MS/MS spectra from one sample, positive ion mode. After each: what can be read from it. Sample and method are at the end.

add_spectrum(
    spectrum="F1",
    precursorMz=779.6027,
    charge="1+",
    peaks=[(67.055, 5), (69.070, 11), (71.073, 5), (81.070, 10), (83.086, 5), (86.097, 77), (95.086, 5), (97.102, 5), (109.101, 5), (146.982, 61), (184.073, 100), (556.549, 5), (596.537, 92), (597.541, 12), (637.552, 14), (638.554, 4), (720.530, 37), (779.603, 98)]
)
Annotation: Ion formula C43H85N2NaO6P+; adduct and structure open. Confidence 0.94. It comes off at 889 s.
Peak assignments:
67.055 C5H7+
69.070 C5H9+
81.070 C6H9+
83.086 C6H11+
86.097 C5H12N+
95.086 C7H11+
97.102 C7H13+
109.101 C8H13+
146.982 C2H5NaO4P+
779.603 C43H85N2NaO6P+ precursor

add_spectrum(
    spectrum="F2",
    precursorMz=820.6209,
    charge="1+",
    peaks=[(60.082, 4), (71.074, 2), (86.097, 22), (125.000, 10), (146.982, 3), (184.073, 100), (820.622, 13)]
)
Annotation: Likely formula C48H86NO7P ([M+H]+, ion C48H87NO7P+). Confidence 0.93. It comes off at 906 s.
Peak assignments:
86.097 C5H12N+
125.000 C2H6O4P+
184.073 C5H15NO4P+
820.622 C48H87NO7P+ precursor

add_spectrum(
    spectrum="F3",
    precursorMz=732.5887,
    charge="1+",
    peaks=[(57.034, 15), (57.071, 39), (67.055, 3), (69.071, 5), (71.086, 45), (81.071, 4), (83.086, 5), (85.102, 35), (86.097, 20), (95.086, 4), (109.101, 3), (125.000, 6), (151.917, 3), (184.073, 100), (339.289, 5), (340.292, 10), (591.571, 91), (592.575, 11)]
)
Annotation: Ion formula C41H83NO7P+; adduct and structure open. Class: Glycerophospholipids. Confidence 0.93. It comes off at 955 s.
Peak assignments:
57.034 C3H5O+
57.071 C4H9+
69.071 C5H9+
71.086 C5H11+
81.071 C6H9+
83.086 C6H11+
85.102 C6H13+
86.097 C5H12N+
125.000 C2H6O4P+
184.073 C5H15NO4P+
591.571 C39H75O3+

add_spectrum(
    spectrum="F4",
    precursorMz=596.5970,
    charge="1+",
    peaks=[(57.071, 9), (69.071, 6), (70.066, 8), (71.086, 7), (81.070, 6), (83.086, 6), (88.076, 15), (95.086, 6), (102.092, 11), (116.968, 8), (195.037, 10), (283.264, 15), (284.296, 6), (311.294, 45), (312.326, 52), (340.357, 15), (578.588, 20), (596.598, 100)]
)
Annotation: Ion formula C38H78NO3+; adduct and structure open. Class: Fatty Acyls. Confidence 1.00. It comes off at 976 s.
Peak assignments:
57.071 C4H9+
69.071 C5H9+
71.086 C5H11+
81.070 C6H9+
83.086 C6H11+
95.086 C7H11+
283.264 C18H35O2+
284.296 C18H38NO+
312.326 C20H42NO+
578.588 C38H76NO2+
596.598 C38H78NO3+ precursor

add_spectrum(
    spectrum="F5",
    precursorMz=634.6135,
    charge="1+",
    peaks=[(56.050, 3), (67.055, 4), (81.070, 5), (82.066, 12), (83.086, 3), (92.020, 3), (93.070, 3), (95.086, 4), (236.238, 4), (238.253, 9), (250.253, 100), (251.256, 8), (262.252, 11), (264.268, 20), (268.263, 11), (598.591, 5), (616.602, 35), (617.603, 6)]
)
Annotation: Likely formula C41H79NO3 ([M+H]+, ion C41H80NO3+). Confidence 0.96. It comes off at 982 s.
Peak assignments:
67.055 C5H7+
81.070 C6H9+
82.066 C5H8N+
238.253 C16H32N+
250.253 C17H32N+

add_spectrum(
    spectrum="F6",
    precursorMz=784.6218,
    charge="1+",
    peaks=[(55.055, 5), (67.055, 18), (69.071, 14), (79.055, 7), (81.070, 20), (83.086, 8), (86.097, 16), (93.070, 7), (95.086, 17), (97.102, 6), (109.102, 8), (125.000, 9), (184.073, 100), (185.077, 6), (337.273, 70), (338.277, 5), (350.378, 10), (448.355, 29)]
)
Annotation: Ion formula C45H87NO7P+; adduct and structure open. Class: Glycerophospholipids. Confidence 0.95. It comes off at 986 s.
Peak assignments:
55.055 C4H7+
67.055 C5H7+
69.071 C5H9+
79.055 C6H7+
81.070 C6H9+
83.086 C6H11+
86.097 C5H12N+
93.070 C7H9+
95.086 C7H11+
97.102 C7H13+
109.102 C8H13+
125.000 C2H6O4P+
184.073 C5H15NO4P+

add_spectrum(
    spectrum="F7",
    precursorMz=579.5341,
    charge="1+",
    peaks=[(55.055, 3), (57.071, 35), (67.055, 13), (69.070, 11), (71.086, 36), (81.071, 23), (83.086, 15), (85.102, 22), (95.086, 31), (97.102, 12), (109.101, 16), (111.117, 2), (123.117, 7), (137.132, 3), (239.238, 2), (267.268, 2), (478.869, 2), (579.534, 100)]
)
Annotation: Ion formula C37H71O4+; adduct and structure open. Class: Glycerolipids. Confidence 1.00. It comes off at 988 s.
Peak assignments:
55.055 C4H7+
57.071 C4H9+
67.055 C5H7+
69.070 C5H9+
71.086 C5H11+
81.071 C6H9+
83.086 C6H11+
85.102 C6H13+
95.086 C7H11+
97.102 C7H13+
109.101 C8H13+
111.117 C8H15+
123.117 C9H15+
137.132 C10H17+
239.238 C16H31O+
579.534 C37H71O4+ precursor

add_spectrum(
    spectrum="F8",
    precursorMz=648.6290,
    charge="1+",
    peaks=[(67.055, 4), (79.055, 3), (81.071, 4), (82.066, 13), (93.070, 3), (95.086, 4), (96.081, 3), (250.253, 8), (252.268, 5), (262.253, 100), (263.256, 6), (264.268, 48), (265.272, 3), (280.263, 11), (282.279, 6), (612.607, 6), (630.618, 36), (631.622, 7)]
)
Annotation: [M+H]+ of Cer 42:2;O2, C42H81NO3 (rule-based lipid annotation). Sum composition; the individual chains are not resolved. It comes off at 1000 s.
Peak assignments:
81.071 C6H9+
82.066 C5H8N+
95.086 C7H11+
282.279 C18H36NO+

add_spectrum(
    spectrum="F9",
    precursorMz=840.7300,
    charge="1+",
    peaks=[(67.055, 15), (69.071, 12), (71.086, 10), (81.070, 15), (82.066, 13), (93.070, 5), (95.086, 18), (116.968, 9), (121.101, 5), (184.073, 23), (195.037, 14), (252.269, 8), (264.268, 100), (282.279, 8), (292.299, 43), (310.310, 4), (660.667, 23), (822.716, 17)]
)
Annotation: Level 3: HexCer 44:1;O2 | C50H97NO8 | [M+H]+. Only the total of carbons and double bonds is known. It comes off at 1021 s.
Peak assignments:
67.055 C5H7+
69.071 C5H9+
71.086 C5H11+
81.070 C6H9+
82.066 C5H8N+
93.070 C7H9+
95.086 C7H11+
121.101 C9H13+
252.269 C17H34N+
282.279 C18H36NO+
310.310 C20H40NO+
660.667 C44H86NO2+

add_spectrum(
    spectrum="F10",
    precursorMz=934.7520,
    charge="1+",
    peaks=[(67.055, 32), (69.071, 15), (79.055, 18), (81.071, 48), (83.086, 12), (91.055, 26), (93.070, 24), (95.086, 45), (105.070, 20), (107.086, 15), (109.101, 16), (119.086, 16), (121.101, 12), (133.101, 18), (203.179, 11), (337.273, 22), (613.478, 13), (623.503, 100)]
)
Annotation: Formula only (level 4): C59H96O7, [M+NH4]+. It comes off at 1033 s.
Peak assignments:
67.055 C5H7+
69.071 C5H9+
79.055 C6H7+
81.071 C6H9+
83.086 C6H11+
91.055 C7H7+
93.070 C7H9+
95.086 C7H11+
105.070 C8H9+
107.086 C8H11+
109.101 C8H13+
119.086 C9H11+
121.101 C9H13+
133.101 C10H13+
203.179 C15H23+

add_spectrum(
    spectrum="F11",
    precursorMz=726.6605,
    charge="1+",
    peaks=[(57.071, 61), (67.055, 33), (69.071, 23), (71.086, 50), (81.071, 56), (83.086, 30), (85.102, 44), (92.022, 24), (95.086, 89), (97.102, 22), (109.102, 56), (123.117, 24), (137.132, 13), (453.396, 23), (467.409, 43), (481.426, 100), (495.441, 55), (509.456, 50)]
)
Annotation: Ion formula C44H88NO6+; adduct and structure open. Confidence 1.00. It comes off at 1056 s.
Peak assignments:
57.071 C4H9+
67.055 C5H7+
69.071 C5H9+
71.086 C5H11+
81.071 C6H9+
83.086 C6H11+
85.102 C6H13+
95.086 C7H11+
97.102 C7H13+
109.102 C8H13+
123.117 C9H15+
137.132 C10H17+
453.396 C28H53O4+
481.426 C30H57O4+
495.441 C31H59O4+

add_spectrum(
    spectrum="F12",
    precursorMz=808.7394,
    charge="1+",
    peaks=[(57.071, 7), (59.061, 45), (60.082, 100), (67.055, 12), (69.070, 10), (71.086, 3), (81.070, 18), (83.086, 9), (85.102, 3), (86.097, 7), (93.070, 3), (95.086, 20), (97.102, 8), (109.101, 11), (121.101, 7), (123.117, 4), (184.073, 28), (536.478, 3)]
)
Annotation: Ion formula C50H98NO6+; adduct and structure open. Class: Glycerolipids. Confidence 0.92. It comes off at 1076 s.
Peak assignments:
57.071 C4H9+
67.055 C5H7+
69.070 C5H9+
81.070 C6H9+
83.086 C6H11+
95.086 C7H11+
97.102 C7H13+
109.101 C8H13+
121.101 C9H13+
184.073 C9H12O4+•

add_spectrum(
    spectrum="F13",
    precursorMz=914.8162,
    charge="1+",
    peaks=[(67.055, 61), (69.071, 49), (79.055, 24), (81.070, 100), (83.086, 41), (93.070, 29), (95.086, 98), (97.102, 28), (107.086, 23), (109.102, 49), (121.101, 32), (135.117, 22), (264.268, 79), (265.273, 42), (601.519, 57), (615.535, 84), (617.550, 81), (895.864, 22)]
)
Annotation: Ion formula C58H108NO6+; adduct and structure open. Confidence 0.99. It comes off at 1124 s.
Peak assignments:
67.055 C5H7+
69.071 C5H9+
79.055 C6H7+
81.070 C6H9+
83.086 C6H11+
93.070 C7H9+
95.086 C7H11+
97.102 C7H13+
107.086 C8H11+
109.102 C8H13+
121.101 C9H13+
135.117 C10H15+
601.519 C39H69O4+
615.535 C40H71O4+
617.550 C40H73O4+

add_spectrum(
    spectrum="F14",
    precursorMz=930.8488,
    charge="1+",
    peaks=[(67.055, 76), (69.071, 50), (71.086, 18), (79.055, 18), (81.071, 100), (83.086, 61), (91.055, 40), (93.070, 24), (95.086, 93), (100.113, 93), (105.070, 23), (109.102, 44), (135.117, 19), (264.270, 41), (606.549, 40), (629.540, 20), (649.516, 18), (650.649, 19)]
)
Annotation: Ion formula C59H112NO6+; adduct and structure open. Confidence 0.97. It comes off at 1125 s.
Peak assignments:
67.055 C5H7+
69.071 C5H9+
71.086 C5H11+
79.055 C6H7+
81.071 C6H9+
83.086 C6H11+
91.055 C7H7+
93.070 C7H9+
95.086 C7H11+
105.070 C8H9+
109.102 C8H13+
135.117 C10H15+
264.270 C18H34N+
606.549 C38H72NO4+
629.540 C40H71NO4+•
650.649 C42H84NO3+

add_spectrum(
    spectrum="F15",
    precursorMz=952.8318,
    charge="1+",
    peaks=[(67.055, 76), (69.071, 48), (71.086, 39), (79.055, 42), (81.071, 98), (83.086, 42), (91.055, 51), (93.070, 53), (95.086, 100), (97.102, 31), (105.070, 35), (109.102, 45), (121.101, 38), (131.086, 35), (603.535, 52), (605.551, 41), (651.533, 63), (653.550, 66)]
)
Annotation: Ion formula C59H111NNaO6+; adduct and structure open. Another ion of the same compound would help confirm this. Confidence 0.95. It comes off at 1126 s.
Peak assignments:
67.055 C5H7+
69.071 C5H9+
71.086 C5H11+
79.055 C6H7+
81.071 C6H9+
83.086 C6H11+
91.055 C7H7+
93.070 C7H9+
95.086 C7H11+
97.102 C7H13+
105.070 C8H9+
109.102 C8H13+
121.101 C9H13+
131.086 C10H11+
651.533 C41H72NaO4+
653.550 C41H74NaO4+

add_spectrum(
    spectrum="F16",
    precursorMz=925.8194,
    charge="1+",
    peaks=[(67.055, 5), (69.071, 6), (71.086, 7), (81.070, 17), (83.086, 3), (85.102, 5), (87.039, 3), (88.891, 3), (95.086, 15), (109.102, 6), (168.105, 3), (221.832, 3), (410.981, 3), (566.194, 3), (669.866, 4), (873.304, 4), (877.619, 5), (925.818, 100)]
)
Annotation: Tentative composition C58H110NaO6+. It comes off at 1178 s.
Peak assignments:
67.055 C5H7+
69.071 C5H9+
71.086 C5H11+
81.070 C6H9+
83.086 C6H11+
85.102 C6H13+
95.086 C7H11+
109.102 C8H13+
925.818 C58H110NaO6+ precursor

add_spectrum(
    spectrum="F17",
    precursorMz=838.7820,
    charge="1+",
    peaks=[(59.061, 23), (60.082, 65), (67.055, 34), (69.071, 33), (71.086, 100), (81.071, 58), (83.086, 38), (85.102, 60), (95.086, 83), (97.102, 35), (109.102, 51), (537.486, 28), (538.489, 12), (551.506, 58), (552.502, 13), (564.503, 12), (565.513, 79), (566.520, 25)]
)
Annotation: Ion formula C52H104NO6+; adduct and structure open. Confidence 0.99. It comes off at 1181 s.
Peak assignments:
67.055 C5H7+
69.071 C5H9+
71.086 C5H11+
81.071 C6H9+
83.086 C6H11+
85.102 C6H13+
95.086 C7H11+
97.102 C7H13+
109.102 C8H13+
551.506 C35H67O4+

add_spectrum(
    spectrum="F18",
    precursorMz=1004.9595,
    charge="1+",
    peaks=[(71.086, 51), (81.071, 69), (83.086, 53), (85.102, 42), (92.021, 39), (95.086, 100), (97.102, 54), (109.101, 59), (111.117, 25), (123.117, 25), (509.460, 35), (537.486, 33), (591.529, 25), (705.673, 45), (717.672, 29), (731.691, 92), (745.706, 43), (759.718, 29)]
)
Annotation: Ion formula C64H126NO6+; adduct and structure open. Confidence 0.90. It comes off at 1218 s.
Peak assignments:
71.086 C5H11+
81.071 C6H9+
83.086 C6H11+
85.102 C6H13+
95.086 C7H11+
97.102 C7H13+
109.101 C8H13+
111.117 C8H15+
123.117 C9H15+
509.460 C35H59NO+•
731.691 C48H91O4+

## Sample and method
Acquired on: Q-Exactive MS
Study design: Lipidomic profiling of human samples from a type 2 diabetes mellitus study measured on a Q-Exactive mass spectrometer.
Run details: run type: pooled QC
Title: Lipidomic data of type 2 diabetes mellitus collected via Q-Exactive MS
